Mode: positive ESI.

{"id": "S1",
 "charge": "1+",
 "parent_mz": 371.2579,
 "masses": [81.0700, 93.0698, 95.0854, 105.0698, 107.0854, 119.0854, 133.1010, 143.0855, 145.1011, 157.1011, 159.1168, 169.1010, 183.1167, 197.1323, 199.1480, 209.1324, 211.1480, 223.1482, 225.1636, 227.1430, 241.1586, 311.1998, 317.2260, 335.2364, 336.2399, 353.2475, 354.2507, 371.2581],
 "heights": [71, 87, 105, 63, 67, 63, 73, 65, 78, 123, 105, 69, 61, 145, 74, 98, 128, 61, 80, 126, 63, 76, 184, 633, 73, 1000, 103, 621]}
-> Composition C24H35O3+; not identified further. Likely class: Steroids and steroid derivatives. Confidence 1.00. RT 276 s.

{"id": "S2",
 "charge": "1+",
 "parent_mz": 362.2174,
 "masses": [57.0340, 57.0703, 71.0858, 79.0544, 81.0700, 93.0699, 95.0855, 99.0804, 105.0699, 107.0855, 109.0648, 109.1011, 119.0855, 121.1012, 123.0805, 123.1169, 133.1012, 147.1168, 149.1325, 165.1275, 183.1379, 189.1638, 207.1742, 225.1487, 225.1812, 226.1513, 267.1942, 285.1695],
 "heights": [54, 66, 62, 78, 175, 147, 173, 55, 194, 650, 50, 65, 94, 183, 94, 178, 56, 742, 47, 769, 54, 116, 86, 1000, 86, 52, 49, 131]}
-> Likely formula C17H28O7 ([M+NH4]+, ion C17H32NO7+). Likely class: Carboxylic acids and derivatives. Confidence 0.98. RT 282 s.

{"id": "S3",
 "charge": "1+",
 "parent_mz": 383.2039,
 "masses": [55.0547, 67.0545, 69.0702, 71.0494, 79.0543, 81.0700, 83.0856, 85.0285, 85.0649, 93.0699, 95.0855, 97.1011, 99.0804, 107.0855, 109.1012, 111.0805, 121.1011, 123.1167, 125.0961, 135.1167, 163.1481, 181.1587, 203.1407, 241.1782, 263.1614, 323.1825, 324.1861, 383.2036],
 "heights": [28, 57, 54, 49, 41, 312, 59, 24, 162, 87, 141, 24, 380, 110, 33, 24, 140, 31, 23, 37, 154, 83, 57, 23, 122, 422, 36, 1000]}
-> Likely formula C18H32O7 ([M+Na]+, ion C18H32NaO7+). Confidence 0.94. RT 285 s.

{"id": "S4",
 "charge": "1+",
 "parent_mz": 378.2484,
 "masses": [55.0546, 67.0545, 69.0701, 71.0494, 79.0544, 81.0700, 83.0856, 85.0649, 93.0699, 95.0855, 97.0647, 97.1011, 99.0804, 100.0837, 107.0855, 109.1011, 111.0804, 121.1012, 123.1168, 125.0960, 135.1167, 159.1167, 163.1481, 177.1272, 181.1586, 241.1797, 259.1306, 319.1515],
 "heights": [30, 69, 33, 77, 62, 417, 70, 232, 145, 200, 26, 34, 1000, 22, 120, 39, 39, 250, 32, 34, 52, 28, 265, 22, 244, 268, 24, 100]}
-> Likely formula C18H32O7 ([M+NH4]+, ion C18H36NO7+). Likely class: Carboxylic acids and derivatives. Confidence 0.94. RT 285 s.

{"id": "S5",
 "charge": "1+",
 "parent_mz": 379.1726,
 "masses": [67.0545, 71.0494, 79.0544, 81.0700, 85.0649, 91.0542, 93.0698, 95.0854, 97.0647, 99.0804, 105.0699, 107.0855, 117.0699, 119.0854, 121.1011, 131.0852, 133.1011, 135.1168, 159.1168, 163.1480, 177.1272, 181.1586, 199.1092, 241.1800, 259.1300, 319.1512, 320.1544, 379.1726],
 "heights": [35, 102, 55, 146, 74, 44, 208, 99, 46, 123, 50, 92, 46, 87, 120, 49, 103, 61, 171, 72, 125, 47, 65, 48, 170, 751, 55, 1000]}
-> Likely formula C18H28O7 ([M+Na]+, ion C18H28NaO7+). Confidence 0.97. RT 287 s.

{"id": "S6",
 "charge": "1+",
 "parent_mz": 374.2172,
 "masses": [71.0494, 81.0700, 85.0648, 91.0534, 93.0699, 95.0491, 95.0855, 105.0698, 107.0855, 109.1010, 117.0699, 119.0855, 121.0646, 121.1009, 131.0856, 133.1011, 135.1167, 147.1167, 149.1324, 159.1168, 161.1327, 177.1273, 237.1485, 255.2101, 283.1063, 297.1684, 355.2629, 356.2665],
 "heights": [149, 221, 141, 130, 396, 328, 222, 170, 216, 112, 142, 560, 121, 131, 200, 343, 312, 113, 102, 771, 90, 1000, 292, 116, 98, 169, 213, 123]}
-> Likely formula C18H28O7 ([M+NH4]+, ion C18H32NO7+). Confidence 0.97. RT 288 s.

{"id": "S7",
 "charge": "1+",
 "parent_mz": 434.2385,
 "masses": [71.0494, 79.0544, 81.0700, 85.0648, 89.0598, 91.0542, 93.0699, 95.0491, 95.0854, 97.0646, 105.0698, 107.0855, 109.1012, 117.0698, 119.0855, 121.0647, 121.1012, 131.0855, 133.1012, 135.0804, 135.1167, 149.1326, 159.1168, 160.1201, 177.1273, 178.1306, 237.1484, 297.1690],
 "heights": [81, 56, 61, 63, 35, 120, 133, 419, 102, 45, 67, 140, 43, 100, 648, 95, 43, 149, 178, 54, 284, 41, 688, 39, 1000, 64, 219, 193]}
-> Likely formula C20H32O9 ([M+NH4]+, ion C20H36NO9+). Likely class: Carboxylic acids and derivatives. Confidence 0.99. RT 288 s.

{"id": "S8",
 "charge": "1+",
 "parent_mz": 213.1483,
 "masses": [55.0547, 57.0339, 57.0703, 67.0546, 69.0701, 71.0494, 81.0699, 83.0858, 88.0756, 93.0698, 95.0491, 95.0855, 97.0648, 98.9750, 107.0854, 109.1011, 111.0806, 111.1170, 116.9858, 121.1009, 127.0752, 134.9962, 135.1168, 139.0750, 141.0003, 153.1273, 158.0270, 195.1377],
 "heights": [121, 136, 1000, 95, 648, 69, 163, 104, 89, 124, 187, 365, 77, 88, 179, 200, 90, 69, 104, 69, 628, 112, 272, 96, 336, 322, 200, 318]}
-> Likely formula C12H20O3 ([M+H]+, ion C12H21O3+). Confidence 0.73. RT 290 s.

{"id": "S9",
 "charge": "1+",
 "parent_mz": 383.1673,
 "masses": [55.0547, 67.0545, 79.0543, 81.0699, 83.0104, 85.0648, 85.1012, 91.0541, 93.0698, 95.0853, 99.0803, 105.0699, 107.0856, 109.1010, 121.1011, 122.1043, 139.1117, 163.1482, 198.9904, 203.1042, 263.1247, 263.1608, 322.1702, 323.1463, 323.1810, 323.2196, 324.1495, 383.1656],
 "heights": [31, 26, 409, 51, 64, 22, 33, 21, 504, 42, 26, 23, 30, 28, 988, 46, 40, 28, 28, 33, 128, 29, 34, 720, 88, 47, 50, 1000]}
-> Likely formula C17H28O8 ([M+Na]+, ion C17H28NaO8+). Likely class: Carboxylic acids and derivatives. Confidence 0.97. RT 293 s.
Possible structures for C17H28O8 [M+Na]+ (probability): 4,6,8-triacetyloxynonan-2-yl acetate, CC(=O)OC(C)CC(CC(CC(C)OC(C)=O)OC(C)=O)OC(C)=O: 6%; [(2R,3R,4R,5S)-3,4,5-triacetyloxynonan-2-yl] acetate, CCCCC(OC(C)=O)C(OC(C)=O)C(OC(C)=O)C(C)OC(C)=O: 4%; not listed: 90%

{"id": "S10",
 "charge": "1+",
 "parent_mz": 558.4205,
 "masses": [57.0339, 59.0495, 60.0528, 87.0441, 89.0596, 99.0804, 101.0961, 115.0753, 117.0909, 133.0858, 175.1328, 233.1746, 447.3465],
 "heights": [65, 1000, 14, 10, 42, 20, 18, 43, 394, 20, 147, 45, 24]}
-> C27H56O10, seen as [M+NH4]+; assigned to PPG (9), CC(O)COC(C)COC(C)COC(C)COC(C)COC(C)COC(C)COC(C)COC(C)CO. Likely class: Organooxygen compounds. Confidence 0.97. RT 294 s.
Possible structures for C27H56O10 [M+NH4]+ (probability): PPG (9), CC(O)COC(C)COC(C)COC(C)COC(C)COC(C)COC(C)COC(C)COC(C)CO: 97%; not listed: 3%

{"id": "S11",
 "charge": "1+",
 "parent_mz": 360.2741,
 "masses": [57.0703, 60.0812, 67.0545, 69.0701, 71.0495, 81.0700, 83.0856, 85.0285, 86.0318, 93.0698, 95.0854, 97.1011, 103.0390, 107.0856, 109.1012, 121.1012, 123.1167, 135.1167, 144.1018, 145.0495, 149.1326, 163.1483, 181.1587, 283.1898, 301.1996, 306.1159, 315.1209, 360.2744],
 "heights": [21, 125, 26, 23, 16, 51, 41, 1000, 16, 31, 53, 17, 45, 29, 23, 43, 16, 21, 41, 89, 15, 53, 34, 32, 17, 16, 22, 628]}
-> Lipid: CAR 12:0;O (C19H37NO5, [M+H]+). RT 301 s.

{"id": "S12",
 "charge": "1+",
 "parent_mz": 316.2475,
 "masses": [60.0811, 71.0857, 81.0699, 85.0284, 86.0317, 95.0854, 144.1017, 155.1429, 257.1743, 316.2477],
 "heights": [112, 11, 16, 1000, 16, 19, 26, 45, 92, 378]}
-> Lipid CAR 10:0 (C17H33NO4, [M+H]+), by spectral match. (acylcarnitine). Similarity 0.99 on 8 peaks. RT 303 s.

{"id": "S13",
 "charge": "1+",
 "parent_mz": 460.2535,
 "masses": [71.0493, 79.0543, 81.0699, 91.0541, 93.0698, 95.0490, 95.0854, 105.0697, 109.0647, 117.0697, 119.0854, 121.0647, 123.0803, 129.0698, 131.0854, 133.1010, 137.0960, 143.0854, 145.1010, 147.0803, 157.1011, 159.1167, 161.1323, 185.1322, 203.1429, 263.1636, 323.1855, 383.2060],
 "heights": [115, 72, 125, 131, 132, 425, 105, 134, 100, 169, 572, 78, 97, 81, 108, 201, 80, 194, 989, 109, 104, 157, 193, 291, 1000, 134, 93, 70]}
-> Likely formula C22H34O9 ([M+NH4]+, ion C22H38NO9+). Confidence 0.96. RT 305 s.

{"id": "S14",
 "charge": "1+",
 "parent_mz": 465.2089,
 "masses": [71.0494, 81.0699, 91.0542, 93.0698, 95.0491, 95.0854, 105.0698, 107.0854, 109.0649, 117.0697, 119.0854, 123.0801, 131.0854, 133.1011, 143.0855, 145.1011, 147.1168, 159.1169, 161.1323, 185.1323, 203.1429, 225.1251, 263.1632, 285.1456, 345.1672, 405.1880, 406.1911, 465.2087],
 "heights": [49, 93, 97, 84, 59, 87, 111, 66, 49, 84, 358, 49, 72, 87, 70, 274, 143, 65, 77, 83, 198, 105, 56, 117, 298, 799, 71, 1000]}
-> Likely formula C22H34O9 ([M+Na]+, ion C22H34NaO9+). Confidence 0.98. RT 306 s.

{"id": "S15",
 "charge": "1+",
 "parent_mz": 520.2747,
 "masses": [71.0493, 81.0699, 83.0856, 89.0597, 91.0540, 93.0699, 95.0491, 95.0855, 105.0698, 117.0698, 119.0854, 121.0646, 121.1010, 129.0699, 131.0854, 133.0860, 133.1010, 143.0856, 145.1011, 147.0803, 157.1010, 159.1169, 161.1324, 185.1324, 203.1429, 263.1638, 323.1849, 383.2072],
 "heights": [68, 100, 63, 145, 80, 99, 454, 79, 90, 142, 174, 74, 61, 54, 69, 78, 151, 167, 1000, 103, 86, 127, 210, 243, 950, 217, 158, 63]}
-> Likely formula C24H38O11 ([M+NH4]+, ion C24H42NO11+). Confidence 0.93. RT 308 s.

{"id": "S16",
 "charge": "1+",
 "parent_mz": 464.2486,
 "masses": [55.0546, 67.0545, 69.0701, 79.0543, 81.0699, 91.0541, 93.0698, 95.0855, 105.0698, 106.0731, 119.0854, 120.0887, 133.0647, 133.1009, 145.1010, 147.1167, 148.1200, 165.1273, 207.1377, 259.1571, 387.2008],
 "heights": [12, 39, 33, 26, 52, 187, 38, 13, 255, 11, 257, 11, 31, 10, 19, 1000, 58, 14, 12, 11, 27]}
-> Likely formula C21H34O10 ([M+NH4]+, ion C21H38NO10+). Likely class: Carboxylic acids and derivatives. Confidence 0.95. RT 310 s.

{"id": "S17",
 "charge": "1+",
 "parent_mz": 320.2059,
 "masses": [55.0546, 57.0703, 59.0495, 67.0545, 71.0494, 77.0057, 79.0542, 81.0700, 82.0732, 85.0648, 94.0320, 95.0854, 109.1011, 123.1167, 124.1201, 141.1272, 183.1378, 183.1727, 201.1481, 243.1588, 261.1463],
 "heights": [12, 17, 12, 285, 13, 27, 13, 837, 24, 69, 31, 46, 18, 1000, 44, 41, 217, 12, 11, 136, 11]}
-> Likely formula C15H26O6 ([M+NH4]+, ion C15H30NO6+). Confidence 1.00. RT 311 s.
Possible structures for C15H26O6 [M+NH4]+ (probability): 2,2-bis(acetyloxymethyl)heptyl acetate, CCCCCC(COC(C)=O)(COC(C)=O)COC(C)=O: 32%; (6,7-diacetyloxy-5-ethylheptyl) acetate, CCC(CCCCOC(C)=O)C(COC(C)=O)OC(C)=O: 4%; CCCCCCC(OC(C)=O)C(COC(C)=O)OC(C)=O (in silico): 4%; not listed: 60%

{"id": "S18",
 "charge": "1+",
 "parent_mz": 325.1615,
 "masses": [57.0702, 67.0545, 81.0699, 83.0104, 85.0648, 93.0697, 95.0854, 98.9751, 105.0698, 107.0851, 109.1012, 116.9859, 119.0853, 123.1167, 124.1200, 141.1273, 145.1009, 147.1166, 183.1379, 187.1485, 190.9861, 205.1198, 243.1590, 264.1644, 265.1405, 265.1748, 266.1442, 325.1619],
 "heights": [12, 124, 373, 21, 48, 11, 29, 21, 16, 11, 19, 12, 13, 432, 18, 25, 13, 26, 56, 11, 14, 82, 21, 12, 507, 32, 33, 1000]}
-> Likely formula C15H26O6 ([M+Na]+, ion C15H26NaO6+). Likely class: Carboxylic acids and derivatives. Confidence 0.99. RT 311 s.
Possible structures for C15H26O6 [M+Na]+ (probability): (3,6-diacetyloxy-2,4-dimethylheptyl) acetate, CC(=O)OCC(C)C(OC(C)=O)C(C)CC(C)OC(C)=O: 5%; [(3R,4S,6R)-4,6-diacetyloxy-7-methyloctan-3-yl] acetate, CCC(OC(C)=O)C(CC(OC(C)=O)C(C)C)OC(C)=O: 4%; CCCCCC(OC(C)=O)C(CCOC(C)=O)OC(C)=O (in silico): 3%; not listed: 88%

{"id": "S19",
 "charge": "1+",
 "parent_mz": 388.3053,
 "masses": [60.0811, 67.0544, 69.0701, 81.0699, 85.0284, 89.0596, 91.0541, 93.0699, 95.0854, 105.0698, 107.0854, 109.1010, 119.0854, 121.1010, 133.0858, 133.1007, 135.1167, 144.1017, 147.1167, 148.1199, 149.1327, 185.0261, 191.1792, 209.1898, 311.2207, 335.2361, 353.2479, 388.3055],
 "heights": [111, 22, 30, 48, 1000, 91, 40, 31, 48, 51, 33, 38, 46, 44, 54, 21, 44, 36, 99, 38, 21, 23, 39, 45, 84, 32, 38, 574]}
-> CAR 14:0;O, C21H41NO5, [M+H]+; acylcarnitine by its class-specific fragments. Only the carbons, unsaturation and extra oxygens of the chain are known. RT 311 s.

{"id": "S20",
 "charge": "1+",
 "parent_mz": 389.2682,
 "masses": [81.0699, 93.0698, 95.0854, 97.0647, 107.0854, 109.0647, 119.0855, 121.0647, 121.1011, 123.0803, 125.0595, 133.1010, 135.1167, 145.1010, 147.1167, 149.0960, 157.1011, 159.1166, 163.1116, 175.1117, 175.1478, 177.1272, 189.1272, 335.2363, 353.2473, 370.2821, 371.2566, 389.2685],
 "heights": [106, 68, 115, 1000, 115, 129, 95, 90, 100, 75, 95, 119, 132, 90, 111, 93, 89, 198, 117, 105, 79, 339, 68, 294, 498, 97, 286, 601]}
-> Composition C24H37O4+; not identified further. Likely class: Steroids and steroid derivatives. Confidence 1.00. RT 315 s.

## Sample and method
Organism or sample type: Homo sapiens
Instrument: Q Exactive
Study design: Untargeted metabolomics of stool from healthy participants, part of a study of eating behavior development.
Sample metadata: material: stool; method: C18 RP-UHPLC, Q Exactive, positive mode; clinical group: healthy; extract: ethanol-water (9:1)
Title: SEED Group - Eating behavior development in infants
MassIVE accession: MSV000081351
